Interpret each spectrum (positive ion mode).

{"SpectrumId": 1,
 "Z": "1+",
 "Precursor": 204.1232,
 "data": [[204.123,37,"C9H18NO4+ (precursor)"],[192.047,4],[186.064,7],[183.041,9],[168.066,3],[145.050,14,"C6H9O4+ (loss of C3H9N)"],[144.102,6,"C7H14NO2+ (loss of C2H4O2)"],[144.066,15,"C6H10NO3+ (loss of C3H8O)"],[138.055,17,"C7H8NO2+ (loss of C2H10O2)"],[129.102,4],[126.055,45,"C6H8NO2+ (loss of C3H10O2)"],[116.071,5,"C5H10NO2+ (loss of C4H8O2)"],[98.060,5,"C5H8NO+ (loss of C4H10O3)"],[96.044,6,"C5H6NO+ (loss of C4H12O3)"],[88.087,3],[85.029,100,"C4H5O2+ (loss of C5H13NO2)"],[84.081,10,"C5H10N+ (loss of C4H8O4)"],[84.045,32,"C4H6NO+ (loss of C5H12O3)"],[72.081,4],[70.065,6,"C4H8N+ (loss of C5H10O4)"],[60.081,18,"C3H10N+ (loss of C6H8O4)"],[60.045,8,"C2H6NO+ (loss of C7H12O3)"]]}
-> Composition C9H18NO4+; not identified further. Confidence 1.00. Elutes at 0.3 min.

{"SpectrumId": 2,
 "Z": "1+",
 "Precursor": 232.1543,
 "data": [[232.155,32,"C11H22NO4+ (precursor)"],[187.144,3],[173.081,17,"C8H13O4+ (loss of C3H9N)"],[144.102,2,"C7H14NO2+ (loss of C4H8O2)"],[132.102,6],[86.097,9],[85.029,100,"C4H5O2+ (loss of C7H17NO2)"],[74.060,23],[60.081,10,"C3H10N+ (loss of C8H12O4)"]]}
-> [M]+ of CAR 4:0, C11H22NO4; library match, given at the level the spectrum supports. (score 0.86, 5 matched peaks). Elutes at 0.6 min.

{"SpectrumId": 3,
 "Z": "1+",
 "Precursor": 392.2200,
 "data": [[279.134,54,"C14H19N2O4+ (loss of C6H11NO)"],[183.149,7,"C10H19N2O+"],[149.024,6,"C8H5O3+"],[129.103,6,"C6H13N2O+"],[110.072,4,"C5H8N3+"],[86.097,28,"C5H12N+"],[84.081,9,"C5H10N+"],[72.081,36,"C4H10N+"],[70.065,100,"C4H8N+"]]}
-> Ion C20H30N3O5+, likely [M+H]+ of C20H29N3O5; structure open. Confidence 0.92. Elutes at 2.5 min.
Ranked candidates for C20H29N3O5 [M+H]+: Ile-Pro-Tyr, CCC(C)C(N)C(=O)N1CCCC1C(=O)NC(Cc1ccc(O)cc1)C(=O)O 7%; Leu-Pro-Tyr, CC(C)CC(N)C(=O)N1CCCC1C(=O)NC(Cc1ccc(O)cc1)C(=O)O 6%; something else 87%

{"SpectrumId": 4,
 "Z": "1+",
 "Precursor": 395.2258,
 "data": [[395.228,100,"C17H32N4NaO5+ (precursor)"],[282.142,66,"C11H21N3NaO4+ (loss of C6H11NO)"],[236.137,8,"C10H19N3NaO2+ (loss of C7H13NO3)"],[169.058,14,"C5H10N2NaO3+"],[86.097,12,"C5H12N+"],[85.979,6],[72.081,6,"C4H10N+"],[70.065,6,"C4H8N+"]]}
-> Ion C17H32N4NaO5+, likely [M+Na]+ of C17H32N4O5; structure open. Confidence 0.98. Elutes at 2.7 min.

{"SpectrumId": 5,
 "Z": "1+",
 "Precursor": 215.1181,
 "data": [[215.118,36,"C13H15N2O+ (precursor)"],[197.107,6,"C13H13N2+ (loss of H2O)"],[196.171,6],[188.127,6],[187.123,100,"C12H15N2+ (loss of CO)"],[170.096,19,"C12H12N+ (loss of CH3NO)"],[160.112,47,"C11H14N+ (loss of C2HNO)"],[156.081,5,"C11H10N+ (loss of C2H5NO)"],[126.092,9,"C7H12NO+ (loss of C6H3N)"],[114.055,6],[91.054,12,"C7H7+ (loss of C6H8N2O)"],[86.097,5],[83.086,4,"C6H11+ (loss of C7H4N2O)"],[70.065,7,"C4H8N+ (loss of C9H7NO)"]]}
-> Composition C13H15N2O+; not identified further. Confidence 0.97. Elutes at 2.8 min.

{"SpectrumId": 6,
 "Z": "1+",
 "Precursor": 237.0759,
 "data": [[237.076,50,"C12H13O5+ (precursor)"],[220.068,7],[219.065,98,"C12H11O4+ (loss of H2O)"],[218.101,3],[202.058,3],[201.055,100,"C12H9O3+ (loss of 2 H2O)"],[191.070,17,"C11H11O3+ (loss of CH2O2)"],[175.076,2],[147.080,3],[145.065,2],[117.070,2],[91.054,3]]}
-> Ion C12H13O5+, likely [M+H]+ of C12H12O5; structure open. Confidence 0.89. Elutes at 2.9 min.

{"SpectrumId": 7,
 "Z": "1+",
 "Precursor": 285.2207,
 "data": [[285.221,100,"C20H29O+ (precursor)"],[267.211,61,"C20H27+ (loss of H2O)"],[267.176,14],[239.180,41,"C18H23+ (loss of C2H6O)"],[225.165,16,"C17H21+ (loss of C3H8O)"],[211.148,15,"C16H19+ (loss of C4H10O)"],[207.117,12],[197.132,15,"C15H17+ (loss of C5H12O)"],[185.134,12,"C14H17+ (loss of C6H12O)"],[171.117,17,"C13H15+ (loss of C7H14O)"],[159.117,18,"C12H15+ (loss of C8H14O)"],[155.086,11,"C12H11+ (loss of C8H18O)"],[147.117,11,"C11H15+ (loss of C9H14O)"],[145.102,18,"C11H13+ (loss of C9H16O)"],[133.102,12,"C10H13+ (loss of C10H16O)"],[131.085,18,"C10H11+ (loss of C10H18O)"],[119.085,21,"C9H11+ (loss of C11H18O)"],[107.086,13,"C8H11+ (loss of C12H18O)"],[105.070,15,"C8H9+ (loss of C12H20O)"],[95.086,17,"C7H11+ (loss of C13H18O)"],[93.070,16,"C7H9+ (loss of C13H20O)"],[81.070,14,"C6H9+"]]}
-> Composition C20H29O+; not identified further. Confidence 1.00. Elutes at 3.7 min.

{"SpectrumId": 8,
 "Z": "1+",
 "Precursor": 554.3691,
 "data": [[389.876,6],[236.206,6],[162.076,100,"C6H12NO4+"],[144.066,11,"C6H10NO3+"],[126.055,14,"C6H8NO2+"],[96.044,27,"C5H6NO+"],[72.045,40,"C3H6NO+"]]}
-> Ion C30H52NO8+, likely [M+H]+ of C30H51NO8; structure open. Likely class: Steroids and steroid derivatives. Confidence 0.91. Elutes at 3.8 min.

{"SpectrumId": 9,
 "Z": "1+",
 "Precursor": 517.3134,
 "data": [[517.315,100,"C28H46NaO7+ (precursor)"],[499.305,12,"C28H44NaO6+ (loss of H2O)"],[143.858,2],[121.065,2,"C8H9O+"],[96.023,2],[55.976,2]]}
-> Composition C28H46NaO7+; not identified further. Confidence 0.91. Elutes at 3.9 min.
Ranked candidates for C28H46O7 [M+Na]+: makisterone B, CC(CO)C(C)CC(O)C(C)(O)C1CCC2(O)C3=CC(=O)C4CC(O)C(O)CC4(C)C3CCC12C 7%; COC1CC2C(=O)C=C3C(CCC4(C)C(C(C)(O)C(O)CCC(C)(C)O)CCC34O)C2(C)CC1O 4%; CC(CC(C)(C)O)C(O)C(C)(O)C1CCC2(O)C3=CC(=O)C4CC(O)C(O)CC4(C)C3CCC12C 3%; something else 86%

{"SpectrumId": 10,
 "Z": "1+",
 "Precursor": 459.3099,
 "data": [[459.313,57,"C28H43O5+ (precursor)"],[441.300,75,"C28H41O4+ (loss of H2O)"],[423.292,28],[334.164,18],[334.128,24],[185.132,20,"C14H17+"],[177.128,20,"C12H17O+"],[147.118,19,"C11H15+"],[145.100,20,"C11H13+"],[135.117,28,"C10H15+"],[126.092,20],[125.097,19,"C8H13O+"],[123.117,27,"C9H15+"],[121.101,58,"C9H13+"],[121.065,19,"C8H9O+"],[109.101,100,"C8H13+"],[107.086,79,"C8H11+"],[95.086,64,"C7H11+"],[93.070,21,"C7H9+"],[81.070,54,"C6H9+"],[69.070,50,"C5H9+"],[67.055,16,"C5H7+"]]}
-> Composition C28H43O5+; not identified further. Confidence 0.96. Elutes at 4.0 min.

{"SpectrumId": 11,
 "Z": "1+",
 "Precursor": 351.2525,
 "data": [[333.243,100,"C21H33O3+ (loss of H2O)"],[333.206,38],[315.233,55,"C21H31O2+ (loss of 2 H2O)"],[297.221,36,"C21H29O+ (loss of 3 H2O)"],[287.201,23],[279.211,24,"C21H27+ (loss of H8O4)"],[173.133,19,"C13H17+ (loss of C8H18O4)"],[159.117,24,"C12H15+ (loss of C9H20O4)"],[157.101,22,"C12H13+ (loss of C9H22O4)"],[149.132,46,"C11H17+"],[147.117,50,"C11H15+"],[145.101,22,"C11H13+"],[135.117,38,"C10H15+"],[133.101,26,"C10H13+"],[121.101,24,"C9H13+"],[119.085,21,"C9H11+"],[109.101,27,"C8H13+"],[107.085,34,"C8H11+"],[105.070,26,"C8H9+"],[95.086,39,"C7H11+"],[93.070,22,"C7H9+"],[81.070,40,"C6H9+"]]}
-> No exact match. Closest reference: Alfaxalone, CC(=O)C1CCC2C3CCC4CC(O)CCC4(C)C3C(=O)CC12C ([M+H]+ 333.2424), shifted by +18.0106 (+H2O). 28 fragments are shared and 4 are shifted. That gives C21H35O4+. The scaffold is a hypothesis. Elutes at 4.3 min.

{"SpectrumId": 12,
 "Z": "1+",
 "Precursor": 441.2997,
 "data": [[423.291,100,"C28H39O3+ (loss of H2O)"],[399.293,35],[395.299,21],[294.244,28],[243.140,20],[199.114,31],[197.132,21,"C15H17+"],[159.118,28],[157.102,21,"C12H13+"],[149.097,68,"C10H13O+"],[145.102,35,"C11H13+"],[135.118,21,"C10H15+"],[121.102,32,"C9H13+"],[119.086,29,"C9H11+"],[109.102,69,"C8H13+"],[109.066,35,"C7H9O+"],[107.086,28,"C8H11+"],[95.086,79,"C7H11+"],[93.071,26,"C7H9+"],[81.071,32,"C6H9+"],[69.071,68,"C5H9+"],[67.055,21,"C5H7+"]]}
-> Composition C28H41O4+; not identified further. Confidence 0.90. Elutes at 4.6 min.

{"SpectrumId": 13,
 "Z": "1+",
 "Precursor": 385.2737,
 "data": [[385.275,100,"C25H37O3+ (precursor)"],[368.268,7],[367.264,43,"C25H35O2+ (loss of H2O)"],[367.224,13],[349.254,7,"C25H33O+ (loss of 2 H2O)"],[211.148,13,"C16H19+ (loss of C9H18O3)"],[197.133,15,"C15H17+ (loss of C10H20O3)"],[173.133,22,"C13H17+"],[171.117,24,"C13H15+"],[159.117,20,"C12H15+"],[147.117,14,"C11H15+"],[145.101,15,"C11H13+"],[133.101,6,"C10H13+"],[131.086,6,"C10H11+"],[121.101,12,"C9H13+"],[119.086,10,"C9H11+"],[109.101,13,"C8H13+"],[107.086,13,"C8H11+"],[101.060,6,"C5H9O2+"],[95.086,19,"C7H11+"],[93.070,6,"C7H9+"],[81.070,12,"C6H9+"]]}
-> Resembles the [M+H-2H2O]+ spectrum of Muricholic acid (CC(CCC(=O)O)C1CCC2C3C(O)C(O)C4CC(O)CCC4(C)C3CCC12C, m/z 373.2737); the precursor differs by +C. (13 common, 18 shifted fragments) That gives C25H37O3+. The formula is firmer than the structure. Elutes at 4.7 min.

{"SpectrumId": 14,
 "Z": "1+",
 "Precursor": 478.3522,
 "data": [[415.285,100,"C26H39O4+ (loss of C2H9NO)"],[397.275,85,"C26H37O3+ (loss of C2H11NO2)"],[379.264,54,"C26H35O2+ (loss of C2H13NO3)"],[325.213,8],[225.112,11,"C12H17O4+"],[191.179,13],[177.164,72,"C13H21+"],[173.132,8,"C13H17+"],[151.075,9,"C9H11O2+"],[147.117,25,"C11H15+"],[133.101,29,"C10H13+"],[121.101,32,"C9H13+"],[119.086,7,"C9H11+"],[113.096,56,"C7H13O+"],[111.080,7,"C7H11O+"],[109.101,15,"C8H13+"],[107.086,15,"C8H11+"],[95.086,27,"C7H11+"],[93.070,9,"C7H9+"],[81.070,10,"C6H9+"],[69.071,8,"C5H9+"],[57.034,12,"C3H5O+"]]}
-> Ion C28H48NO5+, likely [M+NH4]+ of C28H44O5; structure open. Confidence 0.98. Elutes at 4.7 min.

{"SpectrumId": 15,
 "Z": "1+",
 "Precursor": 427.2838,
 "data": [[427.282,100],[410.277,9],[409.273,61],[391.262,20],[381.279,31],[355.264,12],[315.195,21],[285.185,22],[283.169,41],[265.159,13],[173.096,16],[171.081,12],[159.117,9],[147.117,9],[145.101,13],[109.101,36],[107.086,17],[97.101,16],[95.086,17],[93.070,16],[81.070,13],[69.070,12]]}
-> No confident match or formula. Elutes at 4.7 min.

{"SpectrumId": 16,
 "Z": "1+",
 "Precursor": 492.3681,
 "data": [[440.069,9],[429.300,100,"C27H41O4+ (loss of C2H9NO)"],[411.288,91,"C27H39O3+ (loss of C2H11NO2)"],[393.279,59,"C27H37O2+ (loss of C2H13NO3)"],[339.230,12],[271.170,9],[239.129,10,"C13H19O4+"],[213.128,8,"C15H17O+"],[177.164,57,"C13H21+"],[147.117,15,"C11H15+"],[133.101,10,"C10H13+"],[123.117,14,"C9H15+"],[121.101,12,"C9H13+"],[119.086,9,"C9H11+"],[113.096,50,"C7H13O+"],[109.101,26,"C8H13+"],[107.086,28,"C8H11+"],[105.070,8,"C8H9+"],[95.086,14,"C7H11+"],[81.070,12,"C6H9+"],[69.070,9,"C5H9+"],[57.034,9,"C3H5O+"]]}
-> Composition C29H50NO5+; not identified further. Confidence 1.00. Elutes at 5.0 min.

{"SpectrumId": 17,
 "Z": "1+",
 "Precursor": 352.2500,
 "data": [[335.228,7],[299.200,5,"C20H27O2+ (loss of 2 H2O + NH3)"],[290.219,7],[289.216,100,"C19H29O2+ (loss of CH5NO2)"],[271.206,27,"C19H27O+ (loss of CH7NO3)"],[253.196,8,"C19H25+ (loss of CH9NO4)"],[229.195,15,"C17H25+ (loss of C3H9NO4)"],[213.164,5],[197.133,6],[193.123,7],[173.132,6],[159.118,6,"C12H15+ (loss of C8H19NO4)"],[149.133,5,"C11H17+"],[147.117,16],[137.097,5,"C9H13O+"],[133.101,8,"C10H13+"],[131.085,6],[121.101,6,"C9H13+"],[107.085,6,"C8H11+"],[105.070,6,"C8H9+"],[95.086,10,"C7H11+"],[81.070,5,"C6H9+"]]}
-> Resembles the [M+NH4]+ spectrum of Oxandrolone (CC12COC(=O)CC1CCC1C2CCC2(C)C1CCC2(C)O, m/z 324.2533); the precursor differs by +CO. (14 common, 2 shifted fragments) Likely C20H30O4, observed as [M+NH4]+. The scaffold is a hypothesis. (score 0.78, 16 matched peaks). Elutes at 5.0 min.

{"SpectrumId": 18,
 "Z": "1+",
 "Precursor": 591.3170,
 "data": [[389.477,5],[347.161,29,"C18H23N2O5+"],[325.072,5],[258.168,6],[257.165,100,"C16H21N2O+"],[191.097,5],[180.102,67,"C10H14NO2+"],[177.798,5],[168.066,7,"C8H10NO3+"],[134.097,29,"C9H12N+"],[56.952,4]]}
-> Ion C33H43N4O6+, likely [M+H]+ of C33H42N4O6; structure open. Confidence 0.93. Elutes at 5.5 min.

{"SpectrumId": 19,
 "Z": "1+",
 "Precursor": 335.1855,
 "data": [[317.174,8,"C19H25O4+ (loss of H2O)"],[299.162,6],[288.203,6],[261.149,49,"C16H21O3+ (loss of C3H6O2)"],[243.139,55,"C16H19O2+ (loss of C3H8O3)"],[203.107,9,"C13H15O2+ (loss of C6H12O3)"],[197.133,6,"C15H17+ (loss of C4H10O5)"],[187.114,6],[165.866,5],[165.091,100,"C10H13O2+ (loss of C9H14O3)"],[151.114,4],[149.097,6,"C10H13O+ (loss of C9H14O4)"],[143.084,5],[123.080,5,"C8H11O+"],[119.086,6,"C9H11+"],[95.086,12,"C7H11+"],[81.070,6,"C6H9+"],[67.055,7,"C5H7+"],[53.966,5]]}
-> Composition C19H27O5+; not identified further. Confidence 0.95. Elutes at 5.5 min.

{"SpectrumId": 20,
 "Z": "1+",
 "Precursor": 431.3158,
 "data": [[431.312,92,"C27H43O4+ (precursor)"],[414.308,9],[413.304,100,"C27H41O3+ (loss of H2O)"],[395.296,33,"C27H39O2+ (loss of 2 H2O)"],[237.164,9],[215.145,12],[177.128,11,"C12H17O+"],[175.113,44,"C12H15O+"],[163.112,12,"C11H15O+"],[159.118,11,"C12H15+"],[157.102,13,"C12H13+"],[147.117,15,"C11H15+"],[135.118,28,"C10H15+"],[133.102,14,"C10H13+"],[131.086,13,"C10H11+"],[121.102,16,"C9H13+"],[119.085,12,"C9H11+"],[109.101,52,"C8H13+"],[107.086,31,"C8H11+"],[95.086,82,"C7H11+"],[90.977,10],[81.070,33,"C6H9+"]]}
-> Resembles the [M+H-H2O]+ spectrum of ChenoDeoxyCholic acid (CC(CCC(=O)O)C1CCC2C3C(O)CC4CC(O)CCC4(C)C3CCC12C, m/z 375.2894); the precursor differs by +C3H4O. (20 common, 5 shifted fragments) That gives C27H43O4+. The formula is firmer than the structure. Elutes at 5.9 min.

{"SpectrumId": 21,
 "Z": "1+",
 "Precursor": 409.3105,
 "data": [[409.310,100,"C28H41O2+ (precursor)"],[253.196,13,"C19H25+ (loss of C9H16O2)"],[241.196,9,"C18H25+ (loss of C10H16O2)"],[227.180,14,"C17H23+ (loss of C11H18O2)"],[213.164,10,"C16H21+ (loss of C12H20O2)"],[199.170,27,"C12H23O2+"],[161.133,8,"C12H17+"],[159.118,23,"C12H15+"],[157.102,9],[149.096,75,"C10H13O+"],[147.118,9,"C11H15+"],[145.101,11,"C11H13+"],[135.117,13,"C10H15+"],[123.117,8,"C9H15+"],[121.102,23,"C9H13+"],[111.081,8,"C7H11O+"],[109.101,33,"C8H13+"],[107.086,29,"C8H11+"],[105.070,10,"C8H9+"],[95.086,13,"C7H11+"],[93.070,9,"C7H9+"],[81.070,9,"C6H9+"]]}
-> Ion formula probably C28H41O2+. Confidence 0.61. Elutes at 6.0 min.

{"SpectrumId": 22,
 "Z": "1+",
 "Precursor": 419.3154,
 "data": [[419.317,31,"C26H43O4+ (precursor)"],[401.306,44,"C26H41O3+ (loss of H2O)"],[383.293,19,"C26H39O2+ (loss of 2 H2O)"],[209.118,26,"C12H17O3+"],[205.195,24,"C15H25+"],[193.194,9],[191.107,100,"C12H15O2+"],[165.091,8,"C10H13O2+"],[163.112,10,"C11H15O+"],[153.091,12,"C9H13O2+"],[149.133,9,"C11H17+"],[149.096,20,"C10H13O+"],[145.102,14,"C11H13+"],[135.117,22,"C10H15+"],[131.086,20,"C10H11+"],[121.101,34,"C9H13+"],[109.102,36,"C8H13+"],[107.086,32,"C8H11+"],[95.086,28,"C7H11+"],[93.070,52,"C7H9+"],[81.070,12,"C6H9+"],[69.070,10,"C5H9+"]]}
-> Composition C26H43O4+; not identified further. Confidence 1.00. Elutes at 6.3 min.

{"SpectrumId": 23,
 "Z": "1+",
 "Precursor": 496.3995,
 "data": [[473.041,3],[455.312,16],[443.352,40,"C29H47O3+ (loss of 2 H2O + NH3)"],[433.341,27],[426.345,14],[425.342,100,"C29H45O2+ (loss of H9NO3)"],[407.333,4,"C29H43O+ (loss of H11NO4)"],[345.241,12],[329.245,5],[305.708,3],[255.211,6,"C19H27+"],[241.194,4,"C18H25+"],[213.163,6,"C16H21+"],[199.212,3],[161.133,4,"C12H17+"],[159.117,12,"C12H15+"],[156.866,3],[145.102,4],[135.118,4],[119.086,4,"C9H11+"],[107.085,4],[95.086,6,"C7H11+"]]}
-> Ion C29H54NO5+, likely [M+NH4]+ of C29H50O5; structure open. Likely class: Steroids and steroid derivatives. Confidence 0.95. Elutes at 6.5 min.

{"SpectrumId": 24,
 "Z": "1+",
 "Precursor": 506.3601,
 "data": [[506.360,42,"C26H53NO6P+ (precursor)"],[411.039,5],[240.100,8,"C8H19NO5P+"],[184.073,37,"C5H15NO4P+"],[181.026,19,"C5H10O5P+"],[125.000,32,"C2H6O4P+"],[104.107,100,"C5H14NO+"],[86.097,46,"C5H12N+"],[60.081,5,"C3H10N+"],[59.980,3]]}
-> [M+H]+ of LPC O-18:2, C26H52NO6P. Confidence 0.93. Elutes at 6.6 min.

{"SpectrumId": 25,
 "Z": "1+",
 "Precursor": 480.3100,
 "data": [[340.296,6],[339.290,100,"C21H39O3+ (loss of C2H8NO4P)"],[308.295,20,"C20H38NO+ (loss of C3H9O6P)"],[243.908,6],[131.954,5],[115.053,5],[104.107,7],[95.085,6,"C7H11+"],[81.070,5,"C6H9+"],[62.060,10,"C2H8NO+"],[62.007,4]]}
-> lysophosphatidylethanolamine; LPE 18:1; C23H46NO7P; [M+H]+. Elutes at 6.6 min.

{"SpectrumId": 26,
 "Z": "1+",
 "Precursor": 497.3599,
 "data": [[497.361,100,"C30H50NaO4+ (precursor)"],[479.349,17,"C30H48NaO3+ (loss of H2O)"],[191.105,18,"C10H16NaO2+"],[163.965,2],[91.912,2]]}
-> Composition C30H50NaO4+; not identified further. Confidence 0.93. Elutes at 7.5 min.

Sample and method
Sample origin: Rattus norvegicus
MS platform: Q Exactive
Preparation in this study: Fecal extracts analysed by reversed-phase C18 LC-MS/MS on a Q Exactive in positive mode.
Treatment: prebiotic diet
Setting: chronic disruption of rhythms
Material: feces
Study: ONR Primary - Rat - fecal
Keywords: ONR, Stool, metabolomics, sleep, GNPS
